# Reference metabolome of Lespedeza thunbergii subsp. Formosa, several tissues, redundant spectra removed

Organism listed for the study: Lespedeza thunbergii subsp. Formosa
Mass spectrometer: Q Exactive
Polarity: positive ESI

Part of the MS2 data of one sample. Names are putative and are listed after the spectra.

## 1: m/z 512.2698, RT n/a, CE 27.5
107.0859 = 100 = C8H11+ / 135.1169 = 99 = C10H15+ / 93.0704 = 85 = C7H9+ / 428.1063 = 45 / 350.0740 = 37 / 85.0290 = 37 = C4H5O2+ / 392.0839 = 35 / 296.0631 = 32 / 494.1125 = 27 / 322.0791 = 25
## 2: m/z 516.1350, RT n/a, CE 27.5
153.0182 = 100 = C7H5O4+ / 167.0339 = 81 = C8H7O4+ / 171.0287 = 81 = C7H7O5+ / 139.0389 = 54 = C7H7O3+ / 127.0391 = 27 = C6H7O3+ / 109.0288 = 10 = C6H5O2+ / 85.0290 = 9 = C4H5O2+ / 125.0234 = 7 = C6H5O3+ / 143.0339 = 6 = C6H7O4+ / 97.0289 = 5 = C5H5O2+
## 3: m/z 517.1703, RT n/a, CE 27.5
299.0548 = 100 = C16H11O6+ / 355.1173 = 47 = C20H19O6+ / 165.0183 = 33 = C8H5O4+ / 183.0288 = 30 = C8H7O5+ / 281.0444 = 19 = C16H9O5+ / 141.0182 = 8 = C6H5O4+
## 4: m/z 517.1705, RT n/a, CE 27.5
337.1067 = 100 = C20H17O5+ / 283.0599 = 20 = C16H11O5+ / 295.0601 = 5 = C17H11O5+ / 319.0962 = 5 = C20H15O4+
## 5: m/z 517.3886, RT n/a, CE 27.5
517.3889 = 100 = C32H53O5+ precursor / 81.0706 = 31 = C6H9+ / 67.0550 = 25 = C5H7+ / 93.0704 = 24 = C7H9+ / 95.0860 = 24 = C7H11+ / 105.0704 = 22 = C8H9+ / 119.0859 = 20 = C9H11+ / 107.0860 = 16 = C8H11+ / 79.0550 = 15 = C6H7+ / 133.1013 = 15 = C10H13+

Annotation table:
1 (512.2698): The ion is C22H42NO12+.
2 (516.1350): C21H26NO14+; most likely C21H22O14 as [M+NH4]+. No structure assigned.
3 (517.1703): The ion is C26H29O11+.
4 (517.1705): The ion is C26H29O11+.
5 (517.3886): The ion is C32H53O5+.
